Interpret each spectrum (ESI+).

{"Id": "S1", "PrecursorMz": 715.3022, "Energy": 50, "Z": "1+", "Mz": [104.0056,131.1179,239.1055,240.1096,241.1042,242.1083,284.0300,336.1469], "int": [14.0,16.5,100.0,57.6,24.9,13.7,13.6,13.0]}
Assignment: No annotation. RT 580 s.

{"Id": "S2", "PrecursorMz": 116.1068, "Energy": 50, "Z": "1+", "Mz": [70.0650,72.0808,73.0842,98.0967,116.1069], "int": [100.0,35.0,11.4,6.6,8.6], "label": ["C4H8N+","C4H10N+","","C6H12N+","precursor"]}
Assignment: Composition C6H14NO+; not identified further. Confidence 1.00. RT 573 s.

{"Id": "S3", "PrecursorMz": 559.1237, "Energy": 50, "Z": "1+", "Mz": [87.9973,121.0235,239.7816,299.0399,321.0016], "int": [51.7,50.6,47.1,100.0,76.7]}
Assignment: No annotation. RT 576 s.

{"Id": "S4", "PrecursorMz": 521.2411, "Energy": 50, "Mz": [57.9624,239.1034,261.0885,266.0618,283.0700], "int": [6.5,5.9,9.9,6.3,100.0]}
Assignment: Not annotated. RT 579 s.

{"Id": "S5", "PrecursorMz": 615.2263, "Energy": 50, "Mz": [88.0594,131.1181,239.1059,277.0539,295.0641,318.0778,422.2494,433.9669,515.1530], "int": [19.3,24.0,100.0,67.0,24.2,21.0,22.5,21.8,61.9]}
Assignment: Unassigned. RT 582 s.

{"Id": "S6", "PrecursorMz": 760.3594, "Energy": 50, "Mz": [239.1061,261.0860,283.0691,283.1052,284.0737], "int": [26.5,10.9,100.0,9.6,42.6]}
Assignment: Unknown. RT 578 s.

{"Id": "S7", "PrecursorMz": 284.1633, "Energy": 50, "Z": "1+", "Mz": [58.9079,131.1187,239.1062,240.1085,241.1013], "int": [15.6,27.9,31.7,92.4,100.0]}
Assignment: No confident match or formula. RT 580 s.

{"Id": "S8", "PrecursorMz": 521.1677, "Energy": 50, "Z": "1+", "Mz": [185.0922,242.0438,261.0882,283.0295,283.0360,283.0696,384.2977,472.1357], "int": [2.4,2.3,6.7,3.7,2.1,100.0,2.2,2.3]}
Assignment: No confident match or formula. RT 576 s.

{"Id": "S9", "PrecursorMz": 111.0915, "Energy": 50, "Z": "1+", "Mz": [42.0338,43.0542,70.0651,87.0691,111.0916], "int": [1.6,1.0,19.7,0.8,100.0], "label": ["C2H4N+","C3H7+","C4H8N+","","precursor"]}
Assignment: Composition C6H11N2+; not identified further. Confidence 0.99. RT 578 s.

{"Id": "S10", "PrecursorMz": 332.3307, "Energy": 50, "Z": "1+", "Mz": [58.0651,91.0542,240.2688,332.3311], "int": [39.6,100.0,24.9,62.9], "label": ["C3H8N+","C7H7+","C16H34N+","precursor"]}
Assignment: Composition C23H42N+; not identified further. Class: Benzene and substituted derivatives. Confidence 1.00. RT 579 s.

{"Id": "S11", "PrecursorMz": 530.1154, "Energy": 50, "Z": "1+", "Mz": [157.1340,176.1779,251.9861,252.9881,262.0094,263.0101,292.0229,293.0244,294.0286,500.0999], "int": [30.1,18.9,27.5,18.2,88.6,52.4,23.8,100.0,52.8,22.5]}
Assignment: Unassigned. RT 581 s.

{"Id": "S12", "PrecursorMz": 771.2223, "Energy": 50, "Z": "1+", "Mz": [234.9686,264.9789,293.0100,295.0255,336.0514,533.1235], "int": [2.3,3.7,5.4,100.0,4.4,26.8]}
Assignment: Unknown. RT 578 s.

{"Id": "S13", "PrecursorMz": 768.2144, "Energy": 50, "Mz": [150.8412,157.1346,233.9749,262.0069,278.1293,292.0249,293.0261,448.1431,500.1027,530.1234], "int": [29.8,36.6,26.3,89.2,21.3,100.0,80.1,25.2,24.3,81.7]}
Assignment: No annotation. RT 580 s.

{"Id": "S14", "PrecursorMz": 130.1588, "Energy": 50, "Z": "1+", "Mz": [41.0386,53.0548,57.0698,74.0916,74.0965,84.0807,130.1590], "int": [12.9,5.7,53.6,5.7,26.8,29.3,100.0], "label": ["C3H5+","","C4H9+","","C4H12N+","","precursor"]}
Assignment: Composition C8H20N+; not identified further. Confidence 1.00. RT 578 s.

{"Id": "S15", "PrecursorMz": 239.1056, "Energy": 50, "Z": "1+", "Mz": [70.0651,84.0807,88.0756,97.0760,99.0916,112.0994,128.0943,131.1178,143.1178,154.0326], "int": [55.2,21.6,61.0,11.5,18.0,24.7,15.7,100.0,12.2,35.9], "label": ["C4H8N+","C5H10N+","C4H10NO+","C5H9N2+","C5H11N2+","","","C6H15N2O+","C7H15N2O+",""]}
Assignment: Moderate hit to 4-(2-Hydroxyethyl)-1-piperazineethanesulfonic acid, O=S(=O)([O-])CCN1CC[NH+](CCO)CC1; C8H18N2O4S as [M+H]+. The formula is firmer than the structure. RT 582 s.

{"Id": "S16", "PrecursorMz": 139.1228, "Energy": 50, "Z": "1+", "Mz": [70.0649,92.1103,97.0760,98.0963,110.0837,111.0912,124.0988,139.1229], "int": [8.3,12.6,5.1,6.8,3.3,13.2,4.0,100.0], "label": ["C4H8N+","","C5H9N2+","C6H12N+","","C6H11N2+","","precursor"]}
Assignment: Composition C8H15N2+; not identified further. Confidence 1.00. RT 575 s.

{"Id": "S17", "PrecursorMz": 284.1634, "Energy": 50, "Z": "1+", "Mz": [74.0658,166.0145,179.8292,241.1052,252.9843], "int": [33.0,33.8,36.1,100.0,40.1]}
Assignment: Unassigned. RT 576 s.

{"Id": "S18", "PrecursorMz": 477.2040, "Energy": 50, "Z": "1+", "Mz": [70.0650,84.0806,88.0755,112.0998,131.1179,152.0375,239.1060], "int": [4.1,2.6,7.6,3.6,16.4,5.6,100.0], "label": ["C4H8N+","","C4H10NO+","","C6H15N2O+","C4H10NO3S+",""]}
Assignment: Composition C16H37N4O8S2+; not identified further. Confidence 0.99. RT 575 s.

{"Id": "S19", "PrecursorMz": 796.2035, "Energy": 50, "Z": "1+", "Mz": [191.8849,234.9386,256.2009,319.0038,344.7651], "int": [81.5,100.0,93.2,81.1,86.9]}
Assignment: Not annotated. RT 580 s.

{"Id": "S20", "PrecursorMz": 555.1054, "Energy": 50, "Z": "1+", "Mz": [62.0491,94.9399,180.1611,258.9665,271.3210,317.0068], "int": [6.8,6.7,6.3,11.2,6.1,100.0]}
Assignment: Unknown. RT 577 s.

{"Id": "S21", "PrecursorMz": 117.1384, "Energy": 50, "Z": "1+", "Mz": [58.0650,63.0166,72.0807,78.9114,100.1123], "int": [52.5,22.8,54.5,23.4,100.0], "label": ["C3H8N+","","C4H10N+","","C6H14N+"]}
Assignment: Ion C6H17N2+, likely [M+H]+ of C6H16N2; structure open. Confidence 0.93. RT 574 s.
Ranked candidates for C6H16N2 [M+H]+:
N'-propylpropane-1,3-diamine, CCCNCCCN (29%)
N'-propan-2-ylpropane-1,3-diamine, CC(C)NCCCN (8%)
N',N'-diethylethane-1,2-diamine, CCN(CC)CCN (4%)
none of these (59%)

{"Id": "S22", "PrecursorMz": 113.1071, "Energy": 50, "Z": "1+", "Mz": [42.0339,44.0494,56.0493,58.0651,61.9747,70.0651,80.0075,96.0804,113.1073], "int": [5.0,7.5,5.0,5.9,5.4,41.8,4.7,35.5,100.0], "label": ["C2H4N+","C2H6N+","C3H6N+","C3H8N+","","C4H8N+","","C6H10N+","precursor"]}
Assignment: Composition C6H13N2+; not identified further. Confidence 1.00. RT 579 s.

{"Id": "S23", "PrecursorMz": 304.2994, "Energy": 50, "Z": "1+", "Mz": [58.0650,91.0542,112.0394,136.8206,208.8826,212.2368,224.0338,304.2998], "int": [33.1,100.0,2.7,2.2,3.8,25.1,2.3,68.8], "label": ["C3H8N+","C7H7+","","","","C14H30N+","","precursor"]}
Assignment: Composition C21H38N+; not identified further. Confidence 1.00. RT 577 s.

{"Id": "S24", "PrecursorMz": 261.0875, "Energy": 50, "Z": "1+", "Mz": [70.0651,84.0807,97.0755,100.0755,112.0994,128.0943,131.1180,157.1335,174.0194,261.0879], "int": [0.7,2.9,0.7,3.0,0.9,0.7,0.8,9.0,1.7,100.0], "label": ["C4H8N+","C5H10N+","C5H9N2+","C5H10NO+","","","C6H15N2O+ (piece *N1CCN(CCO)CC1)","C8H17N2O+ (piece *CCN1CCN(CCO)CC1)","C4H9NNaO3S+","precursor"]}
Assignment: [M+Na]+ of C8H18N2O4S: 4-(2-Hydroxyethyl)-1-piperazineethanesulfonic acid, O=S(=O)(O)CCN1CCN(CCO)CC1. Confidence 0.98. RT 578 s.
Ranked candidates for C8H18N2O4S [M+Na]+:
4-(2-Hydroxyethyl)-1-piperazineethanesulfonic acid, O=S(=O)(O)CCN1CCN(CCO)CC1 (98%)
none of these (2%)

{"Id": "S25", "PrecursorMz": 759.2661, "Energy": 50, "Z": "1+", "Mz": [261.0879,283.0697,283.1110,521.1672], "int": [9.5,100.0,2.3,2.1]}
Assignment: No annotation. RT 577 s.

{"Id": "S26", "PrecursorMz": 162.1122, "Energy": 50, "Z": "1+", "Mz": [60.0809,79.1049,103.0386,162.1116], "int": [50.1,18.8,42.2,100.0], "label": ["C3H10N+","","C4H7O3+","precursor"]}
Assignment: Composition C7H16NO3+; not identified further. Confidence 1.00. RT 576 s.

{"Id": "S27", "PrecursorMz": 239.1057, "Energy": 50, "Z": "1+", "Mz": [70.0651,84.0807,88.0756,99.0916,112.0995,128.0944,131.1179,143.1180,152.0375,239.1060], "int": [10.8,5.8,15.3,3.9,5.8,4.6,23.9,2.9,9.4,100.0], "label": ["C4H8N+","C5H10N+","C4H10NO+","C5H11N2+","","","C6H15N2O+","C7H15N2O+","C4H10NO3S+","precursor"]}
Assignment: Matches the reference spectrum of 4-(2-Hydroxyethyl)-1-piperazineethanesulfonic acid. Formula C8H18N2O4S, ion [M+H]+, structure O=S(=O)([O-])CCN1CC[NH+](CCO)CC1. No standard was run, so an isomer is possible. RT 577 s.

{"Id": "S28", "PrecursorMz": 111.0915, "Energy": 50, "Z": "1+", "Mz": [42.0339,46.0504,70.0651,111.0916], "int": [1.0,0.6,20.6,100.0], "label": ["C2H4N+","","C4H8N+","precursor"]}
Assignment: Composition C6H11N2+; not identified further. Confidence 0.99. RT 574 s.

{"Id": "S29", "PrecursorMz": 332.3307, "Energy": 50, "Z": "1+", "Mz": [58.0650,91.0541,240.2684,332.3310], "int": [42.7,100.0,23.7,79.8], "label": ["C3H8N+","C7H7+","C16H34N+","precursor"]}
Assignment: Composition C23H42N+; not identified further. Class: Benzene and substituted derivatives. Confidence 1.00. RT 575 s.

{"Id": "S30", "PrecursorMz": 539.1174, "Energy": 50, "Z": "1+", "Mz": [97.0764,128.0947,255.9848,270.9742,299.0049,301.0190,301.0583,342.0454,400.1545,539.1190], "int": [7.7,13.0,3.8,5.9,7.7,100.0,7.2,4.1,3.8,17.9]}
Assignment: No annotation. RT 579 s.

{"Id": "S31", "PrecursorMz": 477.2041, "Energy": 50, "Z": "1+", "Mz": [70.0651,84.0808,88.0755,112.0994,128.0945,131.1178,152.0378,239.1060,240.1089,241.1022], "int": [10.4,5.1,15.0,7.1,4.5,27.8,5.2,100.0,17.2,85.8], "label": ["C4H8N+","C5H10N+","C4H10NO+","","","C6H15N2O+","C4H10NO3S+","","","C7H17N2O7+"]}
Assignment: Composition C16H37N4O8S2+; not identified further. Class: Diazinanes. Confidence 1.00. RT 578 s.

{"Id": "S32", "PrecursorMz": 258.1096, "Energy": 50, "Z": "1+", "Mz": [60.0809,86.0965,104.1069,125.0001,157.8379,184.0723,240.9884], "int": [19.4,43.4,100.0,41.5,13.9,22.5,12.9], "label": ["C3H10N+","C5H12N+","C5H14NO+","C2H6O4P+","","C5H15NO4P+",""]}
Assignment: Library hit: Glycero-3-phosphocholine; C8H20NO6P; [M+H]+; C[N+](C)(C)CCOP(=O)([O-])OCC(O)CO. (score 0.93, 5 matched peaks). RT 581 s.

{"Id": "S33", "PrecursorMz": 184.1805, "Energy": 50, "Z": "1+", "Mz": [72.0808,78.0029,86.0972,113.1075], "int": [100.0,45.7,44.6,62.1], "label": ["C4H10N+","","C5H12N+","C6H13N2+"]}
Assignment: Ion C10H22N3+, likely [M+H]+ of C10H21N3; structure open. Confidence 0.91. RT 578 s.
Ranked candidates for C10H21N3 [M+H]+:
N-(2-piperazin-2-ylethyl)butan-2-imine, CCC(C)=NCCC1CNCCN1 (10%)
none of these (90%)

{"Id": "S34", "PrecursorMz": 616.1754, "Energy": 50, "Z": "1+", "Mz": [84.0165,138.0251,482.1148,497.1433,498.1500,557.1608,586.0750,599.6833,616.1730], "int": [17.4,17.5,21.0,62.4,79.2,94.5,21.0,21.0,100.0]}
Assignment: No confident match or formula. RT 573 s.

{"Id": "S35", "PrecursorMz": 115.1228, "Energy": 50, "Z": "1+", "Mz": [44.0495,55.0542,70.0652,72.0807,79.0572,96.9312,115.1232], "int": [8.2,22.2,6.1,100.0,2.7,3.3,6.6], "label": ["C2H6N+","C4H7+","C4H8N+","C4H10N+","","","precursor"]}
Assignment: Ion C6H15N2+, likely [M+H]+ of C6H14N2; structure open. Confidence 0.74. RT 576 s.
Ranked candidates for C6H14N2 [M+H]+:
2,4,5-trimethylimidazolidine, CC1NC(C)C(C)N1 (5%)
2-methyl-1,3-diazepane, CC1NCCCCN1 (4%)
N'-ethenylbutane-1,4-diamine, C=CNCCCCN (4%)
2-(aziridin-1-yl)-2-methylpropan-1-amine, CC(C)(CN)N1CC1 (3%)
none of these (84%)

{"Id": "S36", "PrecursorMz": 304.2992, "Energy": 50, "Z": "1+", "Mz": [58.0651,60.0447,91.0541,94.1280,212.2370,304.2991], "int": [35.8,3.3,100.0,3.4,18.2,42.0], "label": ["C3H8N+","","C7H7+","","C14H30N+","precursor"]}
Assignment: [M]+ of C21H38N: Benzododecinium, CCCCCCCCCCCC[N+](C)(C)Cc1ccccc1, or an isomer much like it. Confidence 0.97. RT 582 s.
Ranked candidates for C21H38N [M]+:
Benzododecinium, CCCCCCCCCCCC[N+](C)(C)Cc1ccccc1 (97%)
none of these (3%)

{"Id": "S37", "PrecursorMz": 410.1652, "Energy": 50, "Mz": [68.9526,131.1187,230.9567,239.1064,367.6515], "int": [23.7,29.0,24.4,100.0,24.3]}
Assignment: Not annotated. RT 582 s.

{"Id": "S38", "PrecursorMz": 88.0754, "Energy": 50, "Z": "1+", "Mz": [43.0178,70.0651,81.9480,88.0756], "int": [41.7,69.2,13.5,100.0], "label": ["C2H3O+","C4H8N+","","precursor"]}
Assignment: Composition C4H10NO+; not identified further. Possibly formed in the source. Confidence 0.97. RT 582 s.

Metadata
Organism or sample type: Homo sapiens (uninfected)
MS platform: Thermo Orbitrap Exploris 240
Time: 8 h
Treatment: vehicle (DMSO)
Health: uninfected
Material: red blood cells
This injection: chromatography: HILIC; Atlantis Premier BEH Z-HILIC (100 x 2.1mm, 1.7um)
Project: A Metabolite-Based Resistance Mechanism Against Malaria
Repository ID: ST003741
